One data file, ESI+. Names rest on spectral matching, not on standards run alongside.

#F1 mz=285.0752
123.0438 3 C7H7O2+
147.0437 5 C9H7O2+
148.0516 4 C9H8O2+•
197.0598 5 C13H9O2+ (C3H4O3 lost)
211.0743 2 C14H11O2+ (C2H2O3 lost)
215.0699 3 C13H11O3+ (C3H2O2 lost)
225.0542 8 C14H9O3+ (C2H4O2 lost)
229.0855 11 C14H13O3+ (C2O2 lost)
239.0705 3 C15H11O3+ (CH2O2 lost)
242.0572 2 C14H10O4+•
253.0490 8 C15H9O4+ (CH4O lost)
257.0802 14 C15H13O4+ (CO lost)
270.0517 21 C15H10O5+•
285.0752 100 C16H13O5+ (precursor)
What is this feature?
Likely formula C16H12O5 ([M+H]+, ion C16H13O5+). (p = 0.81). Eluted at 9.1 min.

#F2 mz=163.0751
55.0543 6 C4H7+
57.0698 6
89.0595 14
103.0540 7 C8H7+ (C2H4O2 lost)
105.0333 22 C7H5O+ (C3H6O lost)
107.0489 30 C7H7O+ (C3H4O lost)
107.0851 3
117.0695 3
121.0644 2
131.0490 30 C9H7O+ (CH4O lost)
135.0438 100 C8H7O2+ (C2H4 lost)
136.0474 9
145.0646 8 C10H9O+ (H2O lost)
163.0751 45 C10H11O2+ (precursor)
What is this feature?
Ion formula C10H11O2+; adduct and structure open. (p = 1.00). Eluted at 9.1 min.

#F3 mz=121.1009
59.9644 12
79.0541 31 C6H7+ (C3H6 lost)
91.0541 25 C7H7+ (C2H6 lost)
92.0572 15
93.0571 56
93.0698 100 C7H9+ (C2H4 lost)
101.0550 17
105.0698 15 C8H9+ (CH4 lost)
121.1010 60 C9H13+ (precursor)
What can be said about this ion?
Ion formula C9H13+; adduct and structure open. (p = 1.00). Eluted at 9.2 min.

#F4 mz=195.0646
113.9636 11
117.0332 5 C8H5O+ (C2H6O3 lost)
124.0518 6 C7H8O2+•
137.0593 5 C8H9O2+ (C2H2O2 lost)
139.0753 14 C8H11O2+ (C2O2 lost)
145.0282 17 C9H5O2+ (CH6O2 lost)
149.0597 7 C9H9O2+ (CH2O2 lost)
151.0388 9 C8H7O3+ (C2H4O lost)
152.0466 13 C8H8O3+•
163.0750 14
167.0701 16 C9H11O3+ (CO lost)
177.0545 39 C10H9O3+ (H2O lost)
180.0414 8 C9H8O4+•
195.0650 100 C10H11O4+ (precursor)
Which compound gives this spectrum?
Ion formula C10H11O4+; adduct and structure open. (p = 0.99). Eluted at 9.2 min.

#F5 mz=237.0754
89.0594 15 C4H9O2+
105.0698 18 C8H9+
107.0854 15 C8H11+
131.0487 60 C9H7O+
133.0645 18 C9H9O+
149.0598 27 C9H9O2+ (C3H4O3 lost)
159.0437 16 C10H7O2+ (C2H6O3 lost)
161.0594 21 C10H9O2+ (C2H4O3 lost)
177.0547 8 C10H9O3+ (C2H4O2 lost)
191.0699 100 C11H11O3+ (CH2O2 lost)
192.0735 8
205.0490 43 C11H9O4+ (CH4O lost)
219.0659 13 C12H11O4+ (H2O lost)
237.0759 15 C12H13O5+ (precursor)
Best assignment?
Likely formula C12H12O5 ([M+H]+, ion C12H13O5+). (p = 0.84). Eluted at 9.2 min.

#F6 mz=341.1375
137.0593 31 C8H9O2+
161.0600 23 C10H9O2+
187.0752 85 C12H11O2+
217.0857 100 C13H13O3+
251.1061 11 C17H15O2+ (C3H6O3 lost)
257.8871 7
279.1020 22 C18H15O3+ (C2H6O2 lost)
311.1269 11 C19H19O4+ (CH2O lost)
323.1251 14
Annotation?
Ion formula C20H21O5+; adduct and structure open. (p = 1.00). Eluted at 9.2 min.

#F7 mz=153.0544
65.0386 16 C5H5+ (C3H4O3 lost)
73.0647 35
89.0596 16
93.0334 24 C6H5O+ (C2H4O2 lost)
110.0361 7 C6H6O2+•
111.0440 22 C6H7O2+ (C2H2O lost)
111.9681 5
115.9639 4
117.0908 5
117.9587 3
123.0438 65 C7H7O2+ (CH2O lost)
125.0595 52 C7H9O2+ (CO lost)
135.1012 11
153.0544 100 C8H9O3+ (precursor)
Which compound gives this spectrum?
Ion formula C8H9O3+; adduct and structure open. May be an in-source fragment. (p = 1.00). Eluted at 9.3 min.

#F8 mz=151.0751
73.0647 14
89.0596 11
91.0540 15 C7H7+ (C2H4O2 lost)
93.0697 3 C7H9+ (C2H2O2 lost)
95.0491 3 C6H7O+ (C3H4O lost)
115.9639 2
117.0908 3
119.0488 2
121.0646 68 C8H9O+ (CH2O lost)
122.0676 4
123.0802 2
135.1012 7
139.0752 19
151.0751 100 C9H11O2+ (precursor)
What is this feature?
Ion formula C9H11O2+; adduct and structure open. (p = 1.00). Eluted at 9.3 min.

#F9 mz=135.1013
55.0544 1
59.0492 2
73.0646 100 C4H9O+ (C2H6O2 lost)
74.0678 3
89.0595 24 C4H9O2+ (C2H6O lost)
91.0542 1
107.0491 2
107.0854 2
117.0906 3
118.0317 3
What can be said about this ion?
Ion formula C6H15O3+; adduct and structure open. Likely class: Organooxygen compounds. (p = 1.00). Eluted at 9.3 min.

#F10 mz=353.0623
68.0798 5
87.0895 6
97.0527 6
130.0834 5
136.1507 5
137.0595 100 C8H9O2+
138.0626 9
151.0749 57 C9H11O2+
163.0759 8 C10H11O2+
167.0702 94 C9H11O3+
205.8004 5
250.9277 5
291.0861 12
353.0607 10 C17H14NaO7+ (precursor)
Best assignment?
Likely formula C17H14O7 ([M+Na]+, ion C17H14NaO7+). This ion alone may not settle the call. (p = 0.92). Eluted at 9.4 min.

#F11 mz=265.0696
113.0593 9 C6H9O2+
131.0491 100 C9H7O+
175.0381 9 C10H7O3+ (C3H6O3 lost)
177.0908 48 C11H13O2+ (C2O4 lost)
205.0497 33 C11H9O4+ (C2H4O2 lost)
207.0653 9 C11H11O4+ (C2H2O2 lost)
219.0653 12 C12H11O4+ (CH2O2 lost)
219.1016 9
233.0449 35 C12H9O5+ (CH4O lost)
242.9904 8
243.9477 8
247.0594 34 C13H11O5+ (H2O lost)
247.0981 9
250.0472 39 C12H10O6+•
Annotation?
Best ion formula, uncertain: C13H13O6+. (p = 0.81). Eluted at 9.4 min.

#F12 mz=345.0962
75.0258 4
131.0488 1 C9H7O+
133.0645 1 C9H9O+
137.0596 22 C8H9O2+
151.0755 3 C9H11O2+
163.0751 7 C10H11O2+
284.0675 11 C16H12O5+•
286.2191 4
312.0620 14 C17H12O6+•
313.0675 1
315.0492 4 C16H11O7+ (C2H6 lost)
329.0658 1 C17H13O7+ (CH4 lost)
330.0730 25 C17H14O7+•
345.0959 100 C18H17O7+ (precursor)
Identity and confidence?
Likely formula C18H16O7 ([M+H]+, ion C18H17O7+). (p = 1.00). Eluted at 9.4 min.
Chance of each structure for C18H16O7 [M+H]+: 0.16 Cirsilineol, COc1cc(-c2cc(=O)c3c(O)c(OC)c(OC)cc3o2)ccc1O; 0.05 Eupatorin, COc1ccc(-c2cc(=O)c3c(O)c(OC)c(OC)cc3o2)cc1O; 0.04 Eupatilin, COc1ccc(-c2cc(=O)c3c(O)c(OC)c(O)cc3o2)cc1OC; 0.75 none of these

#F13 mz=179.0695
55.0180 8 C3H3O+
91.0540 6 C7H7+ benzyl/tropylium
95.0488 2 C6H7O+ (C4H4O2 lost)
105.0697 14 C8H9+ (C2H2O3 lost)
115.0541 4
119.0490 20 C8H7O+ (C2H4O2 lost)
123.0438 2 C7H7O2+ from *c1ccc(O)c(OC)c1
133.0646 26 C9H9O+ (CH2O2 lost)
146.0365 3
147.0437 100 C9H7O2+ coumaroyl acylium
148.0473 8
161.0593 61 C10H9O2+ (H2O lost)
162.0622 5
179.0699 57 C10H11O3+ (precursor)
Which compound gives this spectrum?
Putatively Coniferyl aldehyde (C10H10O3, [M+H]+): c1c(C=CC=O)ccc(O)c1OC Regioisomers cannot be ruled out by MS2. (Benzenoids > Phenols). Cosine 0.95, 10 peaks. Eluted at 9.4 min.

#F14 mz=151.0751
73.0648 6
77.0384 2
89.0596 4
91.0541 13 C7H7+ (C2H4O2 lost)
93.0700 2
95.0490 2
95.0853 1
107.0853 1
121.0646 68 C8H9O+ (CH2O lost)
122.0681 4
123.0802 2
135.1014 2
139.0751 17
151.0751 100 C9H11O2+ (precursor)
What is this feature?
Ion formula C9H11O2+; adduct and structure open. May be an in-source fragment. (p = 1.00). Eluted at 9.5 min.

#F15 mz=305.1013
107.0489 43 C7H7O+
123.0437 62 C7H7O2+
125.0594 17 C7H9O2+
135.0437 36 C8H7O2+
137.0230 17 C7H5O3+
149.0594 9 C9H9O2+
151.0387 29 C8H7O3+
152.0783 8
153.0542 100 C8H9O3+
163.0385 78 C9H7O3+
167.0700 13 C9H11O3+
259.0958 63 C15H15O4+ (CH2O2 lost)
272.0670 18 C15H12O5+•
287.0904 59 C16H15O5+ (H2O lost)
What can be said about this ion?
Ion formula C16H17O6+; adduct and structure open. (p = 1.00). Eluted at 9.5 min.

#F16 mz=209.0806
55.0180 28 C3H3O+
59.0492 20 C3H7O+
84.9595 81
93.0698 19 C7H9+
121.0646 96 C8H9O+ (C3H4O3 lost)
125.9864 25
145.0283 28 C9H5O2+ (C2H8O2 lost)
149.0594 77 C9H9O2+ (C2H4O2 lost)
167.0706 25 C9H11O3+ (C2H2O lost)
177.0545 100 C10H9O3+ (CH4O lost)
181.0851 32 C10H13O3+ (CO lost)
191.0703 21 C11H11O3+ (H2O lost)
194.0938 20
209.0803 35 C11H13O4+ (precursor)
Annotation?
Ion formula C11H13O4+; adduct and structure open. (p = 1.00). Eluted at 9.5 min.
Chance of each structure for C11H12O4 [M+H]+: 0.19 Sinapaldehyde, COc1cc(C=CC=O)cc(OC)c1O; 0.06 Methyl ferulate, COC(=O)C=Cc1ccc(O)c(OC)c1; 0.75 none of these

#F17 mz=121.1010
51.9085 9
79.0541 48 C6H7+ (C3H6 lost)
91.0541 83 C7H7+ (C2H6 lost)
93.0570 19
93.0698 100 C7H9+ (C2H4 lost)
95.0490 20
101.0545 23
105.0698 46 C8H9+ (CH4 lost)
121.1004 79 C9H13+ (precursor)
Annotation?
Ion formula C9H13+; adduct and structure open. (p = 1.00). Eluted at 9.5 min.

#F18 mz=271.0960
147.0437 4 C9H7O2+
197.0800 4
211.0750 22 C14H11O2+ (C2H4O2 lost)
221.0593 4 C15H9O2+ (CH6O2 lost)
225.0904 26 C15H13O2+ (CH2O2 lost)
239.0694 20 C15H11O3+ (CH4O lost)
240.0772 8 C15H12O3+•
243.0645 67 C14H11O4+ (C2H4 lost)
243.1004 10 C15H15O3+ (CO lost)
244.0684 5
253.0852 47 C16H13O3+ (H2O lost)
256.0722 51 C15H12O4+•
257.0754 4
271.0956 100 C16H15O4+ (precursor)
What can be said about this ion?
Ion formula C16H15O4+; adduct and structure open. (p = 0.99). Eluted at 9.6 min.

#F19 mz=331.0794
123.0439 13 C7H7O2+
139.0388 5 C7H7O3+
149.0231 8 C8H5O3+
153.0543 7 C8H9O3+
154.0622 49 C8H10O3+•
177.0181 9 C9H5O4+
181.0492 7 C9H9O4+
257.0797 4 C15H13O4+ (C2H2O3 lost)
270.0518 6 C15H10O5+•
271.0593 6 C15H11O5+ (C2H4O2 lost)
298.0466 26 C16H10O6+•
299.0529 7
316.0570 46 C16H12O7+•
331.0799 100 C17H15O7+ (precursor)
What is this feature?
Ion formula C17H15O7+; adduct and structure open. (p = 1.00). Eluted at 9.6 min.

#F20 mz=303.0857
123.0439 37 C7H7O2+
135.0437 26 C8H7O2+
137.0594 28 C8H9O2+
139.0387 42 C7H7O3+
151.0388 26 C8H7O3+
151.0750 24 C9H11O2+
153.0543 100 C8H9O3+
163.0387 31 C9H7O3+
229.0855 97 C14H13O3+ (C2H2O3 lost)
243.0642 21 C14H11O4+ (C2H4O2 lost)
257.0804 37 C15H13O4+ (CH2O2 lost)
275.0912 21 C15H15O5+ (CO lost)
285.0751 51 C16H13O5+ (H2O lost)
303.0862 27 C16H15O6+ (precursor)
Identity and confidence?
Likely formula C16H14O6 ([M+H]+, ion C16H15O6+). (p = 0.92). Eluted at 9.6 min.

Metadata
Organisms in the study include: Aspergillaceae sp., Meruliaceae sp.
Mass spectrometer: Q Exactive Plus
Material: unwetted wood shavings
Extract: 50/50 methanol/water
Study: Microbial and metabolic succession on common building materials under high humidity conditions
Keywords: metabolomics, built environment, wood
Accession: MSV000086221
